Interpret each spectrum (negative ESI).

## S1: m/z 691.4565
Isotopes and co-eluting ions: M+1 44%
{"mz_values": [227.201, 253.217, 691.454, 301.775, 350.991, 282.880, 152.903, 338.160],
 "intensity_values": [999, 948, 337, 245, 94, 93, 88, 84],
 "ann": ["C14H27O2-", "C16H29O2-", "C36H68O10P- (precursor)", "", "", "", "", ""]}
C36H68O10P-; most likely C36H69O10P as [M-H]-. No structure assigned. Likely class: Glycerophospholipids. Elutes at 219 s. CE 40.

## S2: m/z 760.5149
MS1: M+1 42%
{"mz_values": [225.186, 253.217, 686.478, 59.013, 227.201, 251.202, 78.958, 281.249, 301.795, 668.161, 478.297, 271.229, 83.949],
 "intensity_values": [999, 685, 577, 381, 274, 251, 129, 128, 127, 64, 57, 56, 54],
 "ann": ["C14H25O2-", "C16H29O2-", "C37H69NO8P- (C3H6O2 lost)", "", "C14H27O2-", "C16H27O2-", "", "C18H33O2-", "", "", "", "", ""]}
Level 3: PC 30:2 | C38H72NO8P | [M+CH3COO]-. Elutes at 253 s. CE 40.

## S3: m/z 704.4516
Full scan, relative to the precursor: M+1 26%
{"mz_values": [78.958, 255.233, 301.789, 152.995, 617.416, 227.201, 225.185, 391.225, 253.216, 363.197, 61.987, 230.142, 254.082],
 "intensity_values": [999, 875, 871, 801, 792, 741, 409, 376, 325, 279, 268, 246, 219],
 "ann": ["", "C16H31O2-", "", "", "", "C14H27O2-", "C14H25O2-", "C19H36O6P-", "", "C24H27O3-", "", "", "C15H12NO3-"]}
Lipid: PS 30:1 (C36H68NO10P, [M-H]-). Elutes at 233 s. CE 40.

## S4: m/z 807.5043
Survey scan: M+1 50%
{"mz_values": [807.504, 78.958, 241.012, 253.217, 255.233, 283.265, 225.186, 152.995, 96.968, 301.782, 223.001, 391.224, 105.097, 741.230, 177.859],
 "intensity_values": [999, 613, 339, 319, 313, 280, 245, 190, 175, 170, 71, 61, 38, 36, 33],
 "ann": ["C41H76O13P- (precursor)", "", "C6H10O8P-", "C16H29O2-", "C16H31O2-", "", "C14H25O2-", "C3H6O5P-", "", "", "C6H8O7P-", "C19H36O6P-", "", "", ""]}
Lipid: PI 32:1 (C41H77O13P, [M-H]-). Sum composition; the individual chains are not resolved. Elutes at 257 s. CE 40.

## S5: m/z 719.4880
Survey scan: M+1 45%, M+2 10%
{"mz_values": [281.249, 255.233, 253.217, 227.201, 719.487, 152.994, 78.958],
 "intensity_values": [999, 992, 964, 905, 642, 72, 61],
 "ann": ["C18H33O2-", "C16H31O2-", "C16H29O2-", "C14H27O2-", "C38H72O10P- (precursor)", "", ""]}
[M-H]- of PG 32:1, C38H73O10P (rule-based lipid annotation). Only the total of carbons and double bonds is known. Elutes at 243 s. CE 40.

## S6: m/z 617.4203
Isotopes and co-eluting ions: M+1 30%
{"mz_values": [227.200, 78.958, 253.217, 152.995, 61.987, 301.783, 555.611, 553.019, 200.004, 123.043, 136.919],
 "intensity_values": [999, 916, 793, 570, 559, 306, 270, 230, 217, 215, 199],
 "ann": ["", "", "C16H29O2-", "C3H6O5P-", "", "", "", "", "", "", ""]}
PA 14:0_16:1, C33H63O8P, [M-H]-; phosphatidic acid by its class-specific fragments. Elutes at 247 s. CE 40.

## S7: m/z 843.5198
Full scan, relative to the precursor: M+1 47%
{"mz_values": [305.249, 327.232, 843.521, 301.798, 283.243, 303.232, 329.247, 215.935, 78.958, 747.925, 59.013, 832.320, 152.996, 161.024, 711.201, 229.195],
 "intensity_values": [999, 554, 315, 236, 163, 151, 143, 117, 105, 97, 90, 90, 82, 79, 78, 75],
 "ann": ["C20H33O2-", "C22H31O2-", "C48H76O10P- (precursor)", "", "C21H31-", "C20H31O2-", "C22H33O2-", "", "", "", "", "", "C3H6O5P-", "C9H5O3-", "", ""]}
[M-H]- of PG 20:3_22:6, C48H77O10P (rule-based lipid annotation). Elutes at 237 s. CE 40.

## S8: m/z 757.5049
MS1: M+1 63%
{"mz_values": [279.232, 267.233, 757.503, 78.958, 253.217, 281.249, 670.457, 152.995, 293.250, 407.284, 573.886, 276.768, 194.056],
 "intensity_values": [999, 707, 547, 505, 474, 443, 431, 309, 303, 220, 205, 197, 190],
 "ann": ["C18H31O2-", "C17H31O2-", "C41H74O10P- (precursor)", "", "C16H29O2-", "C18H33O2-", "C37H67O8P-•", "C3H6O5P-", "", "", "", "", ""]}
Level 3: PG 35:3 | C41H75O10P | [M-H]-. Elutes at 244 s. CE 40.

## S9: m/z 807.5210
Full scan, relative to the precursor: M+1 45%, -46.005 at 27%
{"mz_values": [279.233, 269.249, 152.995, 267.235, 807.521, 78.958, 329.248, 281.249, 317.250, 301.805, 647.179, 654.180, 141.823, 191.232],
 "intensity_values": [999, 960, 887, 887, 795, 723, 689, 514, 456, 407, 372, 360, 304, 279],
 "ann": ["C18H31O2-", "C17H33O2-", "C3H6O5P-", "", "C45H76O10P- (precursor)", "O3P-", "C22H33O2-", "C18H33O2-", "", "", "", "", "", ""]}
Lipid: PG 18:2_21:4 (C45H77O10P, [M-H]-). Elutes at 248 s. CE 40.

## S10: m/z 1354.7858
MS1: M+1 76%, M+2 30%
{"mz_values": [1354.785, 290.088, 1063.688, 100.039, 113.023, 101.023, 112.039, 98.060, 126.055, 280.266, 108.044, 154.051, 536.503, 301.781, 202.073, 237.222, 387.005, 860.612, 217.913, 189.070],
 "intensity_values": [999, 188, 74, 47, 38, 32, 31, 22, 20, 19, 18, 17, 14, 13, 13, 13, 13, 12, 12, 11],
 "ann": ["C65H116N3O26- (precursor)", "C11H16NO8-", "C54H99N2O18-", "", "C3H3N3O2-•", "", "", "", "C6H8NO2-", "", "", "C7H8NO3-", "", "", "", "C16H29O-", "C10H11O16-", "", "", "C15H9-"]}
The ion is C65H116N3O26-. Elutes at 242 s. CE 40.

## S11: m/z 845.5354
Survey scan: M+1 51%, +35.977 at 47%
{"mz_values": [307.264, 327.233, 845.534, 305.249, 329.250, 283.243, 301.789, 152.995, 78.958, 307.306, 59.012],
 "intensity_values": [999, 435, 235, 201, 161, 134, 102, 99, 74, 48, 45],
 "ann": ["C20H35O2-", "C22H31O2-", "C48H78O10P- (precursor)", "C20H33O2-", "", "C21H31-", "", "", "", "", ""]}
[M-H]- of PG 42:8, C48H79O10P (rule-based lipid annotation). Elutes at 251 s. CE 40.

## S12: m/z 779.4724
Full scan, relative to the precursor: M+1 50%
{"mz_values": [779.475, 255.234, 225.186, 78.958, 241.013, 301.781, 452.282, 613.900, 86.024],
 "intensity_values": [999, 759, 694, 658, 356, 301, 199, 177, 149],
 "ann": ["C39H72O13P- (precursor)", "", "C14H25O2-", "O3P-", "", "", "", "", ""]}
Lipid: PI 14:1_16:0 (C39H73O13P, [M-H]-). Elutes at 229 s. CE 40.

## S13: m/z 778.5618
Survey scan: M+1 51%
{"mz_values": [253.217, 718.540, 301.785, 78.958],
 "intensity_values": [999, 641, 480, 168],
 "ann": ["C16H29O2-", "C39H77NO8P- (C2H4O2 lost)", "", ""]}
The ion is C41H81NO10P-. Likely class: Glycerophospholipids. Elutes at 217 s. CE 40.

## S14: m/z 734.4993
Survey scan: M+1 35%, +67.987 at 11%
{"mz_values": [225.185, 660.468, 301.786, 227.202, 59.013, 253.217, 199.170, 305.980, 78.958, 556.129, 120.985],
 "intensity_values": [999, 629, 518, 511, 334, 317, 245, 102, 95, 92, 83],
 "ann": ["C14H25O2-", "", "", "C14H27O2-", "", "C16H29O2-", "C12H23O2-", "", "", "", ""]}
The ion is C38H73NO10P-. Likely class: Glycerophospholipids. Elutes at 248 s. CE 40.

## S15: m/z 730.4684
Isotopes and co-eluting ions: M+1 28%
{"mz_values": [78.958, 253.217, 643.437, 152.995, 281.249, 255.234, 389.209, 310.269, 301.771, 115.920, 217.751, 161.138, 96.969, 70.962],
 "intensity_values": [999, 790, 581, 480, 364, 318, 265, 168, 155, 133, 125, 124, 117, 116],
 "ann": ["", "C16H29O2-", "", "C3H6O5P-", "C18H33O2-", "", "C19H34O6P-", "", "", "", "", "", "H2O4P-", ""]}
[M-H]- of PS 16:1_16:1, C38H70NO10P (rule-based lipid annotation). Chain lengths come from the fragments; sn-positions and double-bond positions are open. Elutes at 240 s. CE 40.

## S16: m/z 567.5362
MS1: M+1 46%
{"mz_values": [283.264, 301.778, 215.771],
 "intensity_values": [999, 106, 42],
 "ann": ["C18H35O2-", "", ""]}
The ion is C36H71O4-. Elutes at 209 s. CE 40.

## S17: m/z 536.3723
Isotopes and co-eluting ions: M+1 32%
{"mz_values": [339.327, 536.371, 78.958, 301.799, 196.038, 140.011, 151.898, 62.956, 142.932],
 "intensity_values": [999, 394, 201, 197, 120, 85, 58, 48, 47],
 "ann": ["C22H43O2- (C5H12NO5P lost)", "C27H55NO7P- (precursor)", "", "", "C5H11NO5P-", "C2H7NO4P-", "", "", ""]}
Lipid: LPE 22:0 (C27H56NO7P, [M-H]-). Elutes at 228 s. CE 40.

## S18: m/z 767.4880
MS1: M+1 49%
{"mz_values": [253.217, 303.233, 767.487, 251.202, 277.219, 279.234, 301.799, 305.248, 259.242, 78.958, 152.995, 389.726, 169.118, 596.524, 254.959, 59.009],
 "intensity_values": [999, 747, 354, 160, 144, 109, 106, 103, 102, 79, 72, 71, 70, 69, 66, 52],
 "ann": ["C16H29O2-", "C20H31O2-", "C42H72O10P- (precursor)", "C16H27O2-", "", "", "", "C20H33O2-", "C19H31-", "O3P-", "C3H6O5P-", "", "", "", "", ""]}
phosphatidylglycerol (or its isomer BMP); PG 16:1_20:4; C42H73O10P; [M-H]-. Elutes at 229 s. CE 40.

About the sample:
Organism or sample type: Homo sapiens
MS platform: Thermo Q Exactive HF hybrid Orbitrap
Strain: A549
Material: A549 cells
Time: 4 days
Treatment: mock infection (DMEM only)
Dataset: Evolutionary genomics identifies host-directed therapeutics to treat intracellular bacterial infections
